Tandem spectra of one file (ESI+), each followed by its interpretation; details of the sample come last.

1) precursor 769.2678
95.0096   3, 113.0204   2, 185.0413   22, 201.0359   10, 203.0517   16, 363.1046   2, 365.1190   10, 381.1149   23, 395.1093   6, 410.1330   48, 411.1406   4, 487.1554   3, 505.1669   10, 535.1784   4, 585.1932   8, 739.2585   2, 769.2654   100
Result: Ion C37H46NaO16+, likely [M+Na]+ of C37H46O16; structure open. Class: Lignan glycosides. Retention 360 s.
Fragment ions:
  95.0096 = C3H4NaO2+
  113.0204 = C3H6NaO3+
  185.0413 = C6H10NaO5+
  201.0359 = C6H10NaO6+
  203.0517 = C6H12NaO6+
  363.1046 = C16H20NaO8+
  365.1190 = C16H22NaO8+
  381.1149 = C16H22NaO9+
  395.1093 = C20H20NaO7+
  410.1330 = C21H23NaO7+•
  411.1406 = C21H24NaO7+
  487.1554 = C23H28NaO10+
  769.2654 = precursor

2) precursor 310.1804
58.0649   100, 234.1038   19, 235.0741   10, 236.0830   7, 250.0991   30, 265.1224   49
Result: Ion formula C20H24NO2+; adduct and structure open. Retention 363 s.
Fragment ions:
  58.0649 = C3H8N+
  234.1038 = C17H14O+•
  250.0991 = C17H14O2+•
  265.1224 = C18H17O2+ loss of C2H7N

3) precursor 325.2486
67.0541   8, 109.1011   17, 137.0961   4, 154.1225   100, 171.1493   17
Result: Ion C18H33N2O3+, likely [M+H]+ of C18H32N2O3; structure open. Retention 364 s.
Fragment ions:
  67.0541 = C5H7+
  109.1011 = C8H13+
  137.0961 = C9H13O+
  154.1225 = C9H16NO+
  171.1493 = C9H19N2O+

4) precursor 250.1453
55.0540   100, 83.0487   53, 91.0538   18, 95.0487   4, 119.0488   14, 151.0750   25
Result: Ion formula C14H20NO3+; adduct and structure open. Retention 366 s.
Fragment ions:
  55.0540 = C4H7+
  83.0487 = C5H7O+
  91.0538 = C7H7+
  95.0487 = C6H7O+
  119.0488 = C8H7O+
  151.0750 = C9H11O2+ loss of C5H9NO

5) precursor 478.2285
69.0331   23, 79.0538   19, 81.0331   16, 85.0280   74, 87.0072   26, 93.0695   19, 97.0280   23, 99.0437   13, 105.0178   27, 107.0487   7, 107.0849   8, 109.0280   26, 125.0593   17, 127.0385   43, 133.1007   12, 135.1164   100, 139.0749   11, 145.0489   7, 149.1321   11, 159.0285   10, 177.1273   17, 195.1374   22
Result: Ion C21H36NO11+, likely [M+NH4]+ of C21H32O11; structure open. Retention 368 s.
Fragment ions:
  69.0331 = C4H5O+
  79.0538 = C6H7+
  81.0331 = C5H5O+
  85.0280 = C4H5O2+
  87.0072 = C3H3O3+
  93.0695 = C7H9+
  97.0280 = C5H5O2+
  99.0437 = C5H7O2+
  105.0178 = C3H5O4+
  107.0487 = C7H7O+
  107.0849 = C8H11+
  109.0280 = C6H5O2+
  125.0593 = C7H9O2+
  127.0385 = C6H7O3+
  133.1007 = C10H13+
  135.1164 = C10H15+
  139.0749 = C8H11O2+
  145.0489 = C6H9O4+
  149.1321 = C11H17+
  159.0285 = C6H7O5+
  177.1273 = C12H17O+
  195.1374 = C12H19O2+
Chance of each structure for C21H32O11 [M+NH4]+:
  CCC=CCC1C(CC(=O)O)CCC1OC1OC(COC(=O)CC(=O)O)C(O)C(O)C1O (in silico): 12%
  something else: 88%

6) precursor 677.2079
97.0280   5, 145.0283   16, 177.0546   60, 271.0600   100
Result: C32H37O16+ fits the precursor and fragments; [M+H]+ of C32H36O16. Structure not assigned. Retention 370 s.
Fragment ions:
  97.0280 = C5H5O2+
  145.0283 = C9H5O2+
  177.0546 = C10H9O3+
  271.0600 = C15H11O5+

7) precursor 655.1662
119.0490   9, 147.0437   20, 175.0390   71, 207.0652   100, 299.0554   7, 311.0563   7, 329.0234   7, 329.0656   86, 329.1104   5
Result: Ion C32H31O15+, likely [M+H]+ of C32H30O15; structure open. Retention 372 s.
Fragment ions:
  119.0490 = C8H7O+
  147.0437 = C9H7O2+
  175.0390 = C10H7O3+
  207.0652 = C11H11O4+
  329.0656 = C17H13O7+
Chance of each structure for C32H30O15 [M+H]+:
  COc1cc(C=CC(=O)OC2C(c3c(O)cc4oc(-c5ccc(O)c(O)c5)cc(=O)c4c3O)OC(CO)C(O)C2O)cc(OC)c1O (in silico): 16%
  COc1cc(C=CC(=O)Oc2cc3oc(-c4ccc(O)c(O)c4)cc(=O)c3c(O)c2C2OC(CO)C(O)C(O)C2O)cc(OC)c1O (in silico): 5%
  something else: 79%

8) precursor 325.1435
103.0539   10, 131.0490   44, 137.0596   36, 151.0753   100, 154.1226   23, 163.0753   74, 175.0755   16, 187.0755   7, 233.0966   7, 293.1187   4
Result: Ion formula C20H21O4+; adduct and structure open. Retention 379 s.
Fragment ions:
  103.0539 = C8H7+
  131.0490 = C9H7O+
  137.0596 = C8H9O2+
  151.0753 = C9H11O2+
  163.0753 = C10H11O2+
  175.0755 = C11H11O2+
  187.0755 = C12H11O2+

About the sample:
Source: Piper nigrum
Method: Orbitrap ID-X, LC-MS/MS
Title: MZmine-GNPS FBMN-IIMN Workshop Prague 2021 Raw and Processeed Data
